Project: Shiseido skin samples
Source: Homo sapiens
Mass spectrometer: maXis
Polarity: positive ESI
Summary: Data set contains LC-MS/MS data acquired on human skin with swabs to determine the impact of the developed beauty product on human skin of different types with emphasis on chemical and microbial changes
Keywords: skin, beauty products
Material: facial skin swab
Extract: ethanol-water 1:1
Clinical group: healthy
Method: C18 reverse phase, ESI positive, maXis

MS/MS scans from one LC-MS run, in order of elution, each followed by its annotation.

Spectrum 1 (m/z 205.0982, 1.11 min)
86.0609,8.5 115.0416,4.5 118.0685,4.2 132.0815,6.8(C9H10N+ loss of C2H3NO2) 139.0551,4.4 144.0814,9.6(C10H10N+ loss of CH3NO2) 146.0590,15.2(C9H8NO+ loss of C2H5NO) 148.0578,7.1 159.0957,6.7 185.9694,5.2 186.0765,6.0 188.0716,100.0(C11H10NO2+ loss of NH3) 189.0795,5.2 205.0981,22.9(C11H13N2O2+ precursor)
Best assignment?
Tentative: Tryptophan (C11H12N2O2, [M+H]+), NC(Cc1c[nH]c2ccccc12)C(=O)O, or a close isomer. The isomer O=C(O)CNCc1c[nH]c2ccccc12 fits about as well. Compound class: Indoles and derivatives.

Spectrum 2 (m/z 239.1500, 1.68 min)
89.0600,27.0(C4H9O2+ from *CCOCCO) 107.0715,2.1(C4H11O3+ from *OCCOCCO) 133.0857,41.1(C6H13O3+ from *CCOCCOCCO) 134.0911,2.6 151.0966,4.1(C6H15O4+ from *OCCOCCOCCO) 155.9178,2.1 177.1112,7.6(C8H17O4+ from *CCOCCOCCOCCO) 178.1166,3.0 195.1227,6.3(C8H19O5+ loss of C2H4O) 203.9113,1.7 223.1244,2.1 239.1498,100.0(C10H23O6+ precursor)
Annotation?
Best structure, with high confidence: pentaethylene glycol, OCCOCCOCCOCCOCCO (C10H22O6, [M+H]+). Likely class: Organooxygen compounds.
Chance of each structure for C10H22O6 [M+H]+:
pentaethylene glycol, OCCOCCOCCOCCOCCO 91%
none of these 9%

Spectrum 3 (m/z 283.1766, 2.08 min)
89.0606,27.0(C4H9O2+ from *CCOCCO) 133.0865,42.8(C6H13O3+ from *CCOCCOCCO) 177.1129,23.4(C8H17O4+ from *CCOCCOCCOCCO) 195.1218,5.7(C8H19O5+ from *OCCOCCOCCOCCO) 239.1490,4.1(C10H23O6+ loss of C2H4O) 283.1755,100.0(C12H27O7+ precursor)
Identity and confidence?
[M+H]+, C12H26O7, OCCOCCOCCOCCOCCOCCO, Hexaethylene glycol [level 2]. (Organic oxygen compounds > Organooxygen compounds)

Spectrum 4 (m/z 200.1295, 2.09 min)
95.0870,6.6(C7H11+) 112.1123,12.6(C7H14N+ loss of C3H4O3) 154.1242,100.0(C9H16NO+ loss of CH2O2) 155.1255,12.5 200.1282,60.4(C10H18NO3+ precursor)
Annotation?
C10H18NO3+; most likely C10H17NO3 as [M+H]+. No structure assigned. Likely class: Carboxylic acids and derivatives.
Chance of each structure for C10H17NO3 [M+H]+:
4-(acetamidomethyl)cyclohexane-1-carboxylic acid, CC(=O)NCC1CCC(C(=O)O)CC1 27%
1-acetamido-4-methylcyclohexane-1-carboxylic acid, CC(=O)NC1(C(=O)O)CCC(C)CC1 7%
2-acetamido-2-cyclohexylacetic acid, CC(=O)NC(C(=O)O)C1CCCCC1 6%
none of these 60%

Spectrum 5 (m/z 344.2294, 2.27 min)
89.0602,4.7(C4H9O2+ from *CCOCCO) 133.0868,18.1(C6H13O3+ from *CCOCCOCCO) 177.1128,9.3(C8H17O4+ from *CCOCCOCCOCCO) 327.2014,100.0(C14H31O8+ loss of NH3) 328.2039,17.9 344.2274,14.2(C14H34NO8+ precursor)
Which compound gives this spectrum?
Best structure, with high confidence: heptaethylene glycol, OCCOCCOCCOCCOCCOCCOCCO (C14H30O8, [M+NH4]+). Likely class: Organooxygen compounds.
Chance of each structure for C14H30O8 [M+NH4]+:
heptaethylene glycol, OCCOCCOCCOCCOCCOCCOCCO 97%
none of these 3%

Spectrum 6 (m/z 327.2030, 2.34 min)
89.0604,22.4(C4H9O2+ from *CCOCCO) 133.0864,50.5(C6H13O3+ from *CCOCCOCCO) 177.1133,22.1(C8H17O4+ from *CCOCCOCCOCCO) 221.1389,5.4(C10H21O5+ from *CCOCCOCCOCCOCCO) 239.1482,7.6(C10H23O6+ from *OCCOCCOCCOCCOCCO) 283.1754,4.5(C12H27O7+ loss of C2H4O) 327.2016,100.0(C14H31O8+ precursor)
What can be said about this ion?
Best structure, with high confidence: heptaethylene glycol, OCCOCCOCCOCCOCCOCCOCCO (C14H30O8, [M+H]+). Likely class: Organooxygen compounds.
Chance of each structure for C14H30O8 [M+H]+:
heptaethylene glycol, OCCOCCOCCOCCOCCOCCOCCO 96%
none of these 4%

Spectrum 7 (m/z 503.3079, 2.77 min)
87.0438,3.2(C4H7O2+) 89.0599,22.0(C4H9O2+) 131.0695,3.7(C6H11O3+) 133.0864,57.4(C6H13O3+) 177.1126,48.4(C8H17O4+) 221.1402,11.1(C10H21O5+) 239.1475,5.6(C10H23O6+) 265.1644,4.5(C12H25O6+) 283.1728,8.1(C12H27O7+) 309.1907,4.3 327.1985,4.8(C14H31O8+) 415.2497,4.6 459.2812,6.0(C20H43O11+ loss of C2H4O) 503.3061,100.0(C22H47O12+ precursor)
Annotation?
C22H46O12, [M+H]+: undecaethylene glycol or an isomer (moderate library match). OCCOCCOCCOCCOCCOCCOCCOCCOCCOCCOCCO. Class: Organic oxygen compounds > Organooxygen compounds.

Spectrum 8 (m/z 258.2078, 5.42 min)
76.0402,100.0(C2H6NO2+) 95.0860,9.9(C7H11+) 109.1025,5.5(C8H13+) 123.1165,6.1(C9H15+) 183.1751,68.1(C12H23O+ loss of C2H5NO2) 184.1779,11.9 258.2061,75.8(C14H28NO3+ precursor)
Best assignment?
Level 3: C14H27NO3 | [M+H]+ | N-Lauroylglycine or isomer | C(CCCCCCCCCC)C(=O)NCC(=O)O The spectrum does not place double bonds or branches.

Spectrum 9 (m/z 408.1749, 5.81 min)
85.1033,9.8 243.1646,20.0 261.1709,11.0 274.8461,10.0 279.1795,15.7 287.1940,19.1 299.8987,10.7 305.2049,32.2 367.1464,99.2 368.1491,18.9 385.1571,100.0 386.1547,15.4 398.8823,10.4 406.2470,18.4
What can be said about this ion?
Unknown.

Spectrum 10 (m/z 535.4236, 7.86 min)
311.2945,100.0(C20H39O2+) 312.2988,17.2 429.3554,7.3(C25H49O5+) 535.4196,11.1(C29H59O8+ precursor)
Annotation?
C29H59O8+; most likely C29H58O8 as [M+H]+. No structure assigned. Likely class: Glycerolipids.

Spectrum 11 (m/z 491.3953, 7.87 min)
311.2935,100.0(C20H39O2+) 312.2965,12.5 385.3284,10.4(C23H45O4+) 386.3341,4.5 473.3843,6.1(C27H53O6+ loss of H2O)
Best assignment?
C27H55O7+; most likely C27H54O7 as [M+H]+. No structure assigned. Likely class: Glycerolipids.
Chance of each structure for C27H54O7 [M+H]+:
2-[2,3-bis(2-hydroxyethoxy)propoxy]ethyl octadecanoate, CCCCCCCCCCCCCCCCCC(=O)OCCOCC(COCCO)OCCO 30%
CCCCCCCCCCCCCCCCCC(=O)OCCOCC(O)COCCOCCO (in silico) 8%
none of these 62%
